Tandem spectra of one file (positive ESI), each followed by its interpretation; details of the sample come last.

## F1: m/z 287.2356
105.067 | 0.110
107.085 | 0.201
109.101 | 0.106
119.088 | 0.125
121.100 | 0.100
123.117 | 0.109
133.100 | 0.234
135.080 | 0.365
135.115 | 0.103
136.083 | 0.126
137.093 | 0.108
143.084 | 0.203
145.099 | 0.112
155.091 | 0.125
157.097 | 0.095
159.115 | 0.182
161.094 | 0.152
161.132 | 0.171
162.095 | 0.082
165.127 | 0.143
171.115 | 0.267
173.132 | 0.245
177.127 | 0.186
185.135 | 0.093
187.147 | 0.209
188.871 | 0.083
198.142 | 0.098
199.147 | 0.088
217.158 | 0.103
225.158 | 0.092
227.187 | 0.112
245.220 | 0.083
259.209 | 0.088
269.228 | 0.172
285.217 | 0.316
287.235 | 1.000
Ion formula C20H31O+; adduct and structure open. RT 663 s.
Annotated peaks: 107.085: C8H11+ | 109.101: C8H13+ | 119.088: C9H11+ | 121.100: C9H13+ | 123.117: C9H15+ | 133.100: C10H13+ | 135.080: C9H11O+ | 135.115: C10H15+ | 143.084: C11H11+ | 161.132: C12H17+ | 165.127: C11H17O+ | 173.132: C13H17+ | 177.127: C12H17O+ | 187.147: C14H19+ | 199.147: C15H19+ | 217.158: C15H21O+ | 269.228: C20H29+ | 287.235: precursor

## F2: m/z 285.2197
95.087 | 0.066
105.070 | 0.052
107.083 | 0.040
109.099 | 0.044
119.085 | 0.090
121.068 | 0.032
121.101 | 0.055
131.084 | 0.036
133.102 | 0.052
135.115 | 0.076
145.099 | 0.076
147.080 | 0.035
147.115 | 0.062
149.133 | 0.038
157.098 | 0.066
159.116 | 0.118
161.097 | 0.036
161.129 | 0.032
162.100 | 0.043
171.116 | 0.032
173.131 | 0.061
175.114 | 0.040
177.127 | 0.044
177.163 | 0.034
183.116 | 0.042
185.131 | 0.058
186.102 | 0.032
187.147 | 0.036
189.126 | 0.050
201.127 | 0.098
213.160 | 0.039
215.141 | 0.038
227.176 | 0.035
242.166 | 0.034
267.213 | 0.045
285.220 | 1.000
Ion formula C20H29O+; adduct and structure open. RT 650 s.
Annotated peaks: 95.087: C7H11+ | 105.070: C8H9+ | 109.099: C8H13+ | 119.085: C9H11+ | 121.101: C9H13+ | 131.084: C10H11+ | 133.102: C10H13+ | 135.115: C10H15+ | 147.080: C10H11O+ | 147.115: C11H15+ | 149.133: C11H17+ | 159.116: C12H15+ | 161.097: C11H13O+ | 171.116: C13H15+ | 173.131: C13H17+ | 177.127: C12H17O+ | 177.163: C13H21+ | 183.116: C14H15+ | 185.131: C14H17+ | 187.147: C14H19+ | 189.126: C13H17O+ | 201.127: C14H17O+ | 215.141: C15H19O+ | 267.213: C20H27+ | 285.220: precursor

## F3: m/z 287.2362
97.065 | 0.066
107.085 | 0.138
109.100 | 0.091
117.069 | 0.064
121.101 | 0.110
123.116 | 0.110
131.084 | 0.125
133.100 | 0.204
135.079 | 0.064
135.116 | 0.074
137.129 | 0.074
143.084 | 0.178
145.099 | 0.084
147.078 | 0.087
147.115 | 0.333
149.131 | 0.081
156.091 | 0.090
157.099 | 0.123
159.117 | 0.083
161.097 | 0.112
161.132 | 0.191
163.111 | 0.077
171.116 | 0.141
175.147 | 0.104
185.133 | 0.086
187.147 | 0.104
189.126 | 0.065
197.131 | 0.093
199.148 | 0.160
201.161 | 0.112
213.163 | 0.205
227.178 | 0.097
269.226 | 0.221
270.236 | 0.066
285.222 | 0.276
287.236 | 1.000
Ion formula C20H31O+; adduct and structure open. RT 895 s.
Annotated peaks: 97.065: C6H9O+ | 107.085: C8H11+ | 109.100: C8H13+ | 117.069: C9H9+ | 121.101: C9H13+ | 123.116: C9H15+ | 131.084: C10H11+ | 133.100: C10H13+ | 135.079: C9H11O+ | 135.116: C10H15+ | 143.084: C11H11+ | 147.115: C11H15+ | 149.131: C11H17+ | 159.117: C12H15+ | 161.097: C11H13O+ | 161.132: C12H17+ | 163.111: C11H15O+ | 171.116: C13H15+ | 175.147: C13H19+ | 185.133: C14H17+ | 187.147: C14H19+ | 189.126: C13H17O+ | 199.148: C15H19+ | 213.163: C16H21+ | 227.178: C17H23+ | 269.226: C20H29+ | 287.236: precursor

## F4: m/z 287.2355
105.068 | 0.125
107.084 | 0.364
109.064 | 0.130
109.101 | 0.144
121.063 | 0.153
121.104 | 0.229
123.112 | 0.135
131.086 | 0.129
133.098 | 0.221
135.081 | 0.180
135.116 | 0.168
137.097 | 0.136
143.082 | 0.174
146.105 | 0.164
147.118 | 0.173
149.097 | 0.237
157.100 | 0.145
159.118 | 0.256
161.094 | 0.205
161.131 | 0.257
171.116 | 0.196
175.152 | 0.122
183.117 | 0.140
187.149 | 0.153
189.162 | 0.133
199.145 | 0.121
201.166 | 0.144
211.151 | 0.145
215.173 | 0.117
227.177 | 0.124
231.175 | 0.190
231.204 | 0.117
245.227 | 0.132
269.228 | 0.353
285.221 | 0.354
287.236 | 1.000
Ion formula C20H31O+; adduct and structure open. RT 905 s.
Annotated peaks: 107.084: C8H11+ | 109.064: C7H9O+ | 109.101: C8H13+ | 121.063: C8H9O+ | 131.086: C10H11+ | 135.081: C9H11O+ | 135.116: C10H15+ | 137.097: C9H13O+ | 147.118: C11H15+ | 149.097: C10H13O+ | 157.100: C12H13+ | 159.118: C12H15+ | 161.131: C12H17+ | 171.116: C13H15+ | 187.149: C14H19+ | 189.162: C14H21+ | 201.166: C15H21+ | 227.177: C17H23+ | 231.175: C16H23O+ | 245.227: C18H29+ | 269.228: C20H29+ | 287.236: precursor

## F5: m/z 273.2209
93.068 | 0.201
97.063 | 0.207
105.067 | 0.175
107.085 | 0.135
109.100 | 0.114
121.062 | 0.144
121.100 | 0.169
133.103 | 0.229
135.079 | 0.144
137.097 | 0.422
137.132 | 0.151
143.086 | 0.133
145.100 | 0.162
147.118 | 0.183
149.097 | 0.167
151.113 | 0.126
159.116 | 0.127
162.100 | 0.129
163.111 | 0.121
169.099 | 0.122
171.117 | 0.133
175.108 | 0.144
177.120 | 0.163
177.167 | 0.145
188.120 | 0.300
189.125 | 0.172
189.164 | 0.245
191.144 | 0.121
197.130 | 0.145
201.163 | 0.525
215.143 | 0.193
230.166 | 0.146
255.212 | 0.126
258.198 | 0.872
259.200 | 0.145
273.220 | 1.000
Ion formula C19H29O+; adduct and structure open. RT 1137 s.
Annotated peaks: 97.063: C6H9O+ | 107.085: C8H11+ | 109.100: C8H13+ | 121.100: C9H13+ | 133.103: C10H13+ | 135.079: C9H11O+ | 137.097: C9H13O+ | 137.132: C10H17+ | 143.086: C11H11+ | 145.100: C11H13+ | 147.118: C11H15+ | 149.097: C10H13O+ | 151.113: C10H15O+ | 159.116: C12H15+ | 163.111: C11H15O+ | 171.117: C13H15+ | 189.164: C14H21+ | 191.144: C13H19O+ | 201.163: C15H21+ | 215.143: C15H19O+ | 255.212: C19H27+ | 273.220: precursor

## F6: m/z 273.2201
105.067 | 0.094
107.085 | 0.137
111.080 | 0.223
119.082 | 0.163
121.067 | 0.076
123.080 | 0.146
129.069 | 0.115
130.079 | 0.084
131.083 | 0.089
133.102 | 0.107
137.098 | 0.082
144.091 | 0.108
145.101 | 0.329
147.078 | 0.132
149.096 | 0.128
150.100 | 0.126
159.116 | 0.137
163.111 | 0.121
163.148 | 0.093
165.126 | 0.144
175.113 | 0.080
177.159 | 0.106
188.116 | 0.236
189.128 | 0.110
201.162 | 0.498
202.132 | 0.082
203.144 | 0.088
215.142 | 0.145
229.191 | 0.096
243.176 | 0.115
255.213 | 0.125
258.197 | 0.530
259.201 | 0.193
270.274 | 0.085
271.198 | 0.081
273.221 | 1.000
Ion formula C19H29O+; adduct and structure open. RT 1139 s.
Annotated peaks: 107.085: C8H11+ | 111.080: C7H11O+ | 123.080: C8H11O+ | 129.069: C10H9+ | 133.102: C10H13+ | 137.098: C9H13O+ | 145.101: C11H13+ | 149.096: C10H13O+ | 159.116: C12H15+ | 163.111: C11H15O+ | 163.148: C12H19+ | 165.126: C11H17O+ | 175.113: C12H15O+ | 189.128: C13H17O+ | 201.162: C15H21+ | 203.144: C14H19O+ | 215.142: C15H19O+ | 243.176: C17H23O+ | 255.213: C19H27+ | 273.221: precursor

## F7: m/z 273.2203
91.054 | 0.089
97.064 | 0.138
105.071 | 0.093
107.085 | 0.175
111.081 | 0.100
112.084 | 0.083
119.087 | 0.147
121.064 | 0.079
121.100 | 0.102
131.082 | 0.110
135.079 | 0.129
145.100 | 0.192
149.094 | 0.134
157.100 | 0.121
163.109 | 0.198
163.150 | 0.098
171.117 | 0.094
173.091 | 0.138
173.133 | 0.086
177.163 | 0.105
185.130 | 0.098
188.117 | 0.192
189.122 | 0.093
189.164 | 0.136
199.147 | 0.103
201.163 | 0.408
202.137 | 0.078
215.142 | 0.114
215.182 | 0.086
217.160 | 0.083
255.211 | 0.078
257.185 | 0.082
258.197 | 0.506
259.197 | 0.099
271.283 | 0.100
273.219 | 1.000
Ion formula C19H29O+; adduct and structure open. RT 900 s.
Annotated peaks: 91.054: C7H7+ | 97.064: C6H9O+ | 105.071: C8H9+ | 107.085: C8H11+ | 111.081: C7H11O+ | 119.087: C9H11+ | 121.064: C8H9O+ | 121.100: C9H13+ | 145.100: C11H13+ | 157.100: C12H13+ | 163.150: C12H19+ | 171.117: C13H15+ | 173.133: C13H17+ | 177.163: C13H21+ | 189.164: C14H21+ | 199.147: C15H19+ | 201.163: C15H21+ | 215.142: C15H19O+ | 217.160: C15H21O+ | 255.211: C19H27+ | 273.219: precursor

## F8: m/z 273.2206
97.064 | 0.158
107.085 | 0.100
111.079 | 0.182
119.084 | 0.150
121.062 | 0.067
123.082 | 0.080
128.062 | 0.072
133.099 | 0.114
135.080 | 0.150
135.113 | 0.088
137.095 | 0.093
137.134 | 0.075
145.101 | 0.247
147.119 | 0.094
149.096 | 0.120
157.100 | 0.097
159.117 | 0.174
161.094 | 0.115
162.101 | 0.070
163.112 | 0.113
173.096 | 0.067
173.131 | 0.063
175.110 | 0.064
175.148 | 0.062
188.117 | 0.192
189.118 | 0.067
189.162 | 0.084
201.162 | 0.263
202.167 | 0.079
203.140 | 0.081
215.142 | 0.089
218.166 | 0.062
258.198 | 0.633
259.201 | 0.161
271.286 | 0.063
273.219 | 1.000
Ion formula C19H29O+; adduct and structure open. RT 180 s.
Annotated peaks: 97.064: C6H9O+ | 107.085: C8H11+ | 111.079: C7H11O+ | 119.084: C9H11+ | 123.082: C8H11O+ | 133.099: C10H13+ | 135.080: C9H11O+ | 137.095: C9H13O+ | 137.134: C10H17+ | 145.101: C11H13+ | 149.096: C10H13O+ | 157.100: C12H13+ | 159.117: C12H15+ | 163.112: C11H15O+ | 173.096: C12H13O+ | 173.131: C13H17+ | 175.110: C12H15O+ | 175.148: C13H19+ | 189.162: C14H21+ | 201.162: C15H21+ | 215.142: C15H19O+ | 273.219: precursor

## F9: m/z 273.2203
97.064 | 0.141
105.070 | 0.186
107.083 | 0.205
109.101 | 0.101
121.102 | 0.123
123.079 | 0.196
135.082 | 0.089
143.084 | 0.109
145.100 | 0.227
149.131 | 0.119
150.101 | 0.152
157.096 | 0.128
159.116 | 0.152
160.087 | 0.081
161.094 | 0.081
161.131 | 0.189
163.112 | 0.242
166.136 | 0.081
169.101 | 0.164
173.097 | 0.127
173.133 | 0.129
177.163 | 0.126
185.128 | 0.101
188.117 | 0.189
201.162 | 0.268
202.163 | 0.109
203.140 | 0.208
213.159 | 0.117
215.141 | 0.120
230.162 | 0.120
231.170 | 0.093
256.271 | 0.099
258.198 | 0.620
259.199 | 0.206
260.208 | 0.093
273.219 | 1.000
Ion formula C19H29O+; adduct and structure open. RT 899 s.
Annotated peaks: 97.064: C6H9O+ | 105.070: C8H9+ | 109.101: C8H13+ | 121.102: C9H13+ | 123.079: C8H11O+ | 135.082: C9H11O+ | 143.084: C11H11+ | 145.100: C11H13+ | 149.131: C11H17+ | 159.116: C12H15+ | 161.131: C12H17+ | 163.112: C11H15O+ | 173.097: C12H13O+ | 173.133: C13H17+ | 177.163: C13H21+ | 201.162: C15H21+ | 215.141: C15H19O+ | 273.219: precursor

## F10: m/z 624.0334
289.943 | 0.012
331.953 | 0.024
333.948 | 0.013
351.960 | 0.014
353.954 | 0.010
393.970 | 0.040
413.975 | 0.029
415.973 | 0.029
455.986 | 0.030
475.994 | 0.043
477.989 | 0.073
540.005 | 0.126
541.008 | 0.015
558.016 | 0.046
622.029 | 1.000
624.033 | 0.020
Unassigned. RT 932 s.

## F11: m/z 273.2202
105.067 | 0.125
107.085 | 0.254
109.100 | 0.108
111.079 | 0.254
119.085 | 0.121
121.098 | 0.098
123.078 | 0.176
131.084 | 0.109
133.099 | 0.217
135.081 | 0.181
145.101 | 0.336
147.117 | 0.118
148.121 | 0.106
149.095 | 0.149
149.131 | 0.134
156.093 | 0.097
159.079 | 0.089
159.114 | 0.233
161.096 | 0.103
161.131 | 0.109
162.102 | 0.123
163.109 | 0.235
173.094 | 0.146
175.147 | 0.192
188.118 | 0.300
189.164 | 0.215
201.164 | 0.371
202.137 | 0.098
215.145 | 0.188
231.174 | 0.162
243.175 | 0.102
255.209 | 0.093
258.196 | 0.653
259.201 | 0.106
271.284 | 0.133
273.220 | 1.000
Ion formula C19H29O+; adduct and structure open. RT 419 s.
Annotated peaks: 107.085: C8H11+ | 109.100: C8H13+ | 111.079: C7H11O+ | 119.085: C9H11+ | 133.099: C10H13+ | 135.081: C9H11O+ | 145.101: C11H13+ | 147.117: C11H15+ | 149.095: C10H13O+ | 149.131: C11H17+ | 159.079: C11H11O+ | 161.096: C11H13O+ | 161.131: C12H17+ | 175.147: C13H19+ | 189.164: C14H21+ | 201.164: C15H21+ | 215.145: C15H19O+ | 231.174: C16H23O+ | 243.175: C17H23O+ | 255.209: C19H27+ | 273.220: precursor

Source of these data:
Acquired on: maXis
Run type: blank
Data set: Cave Bacteria Metabolic Profiling
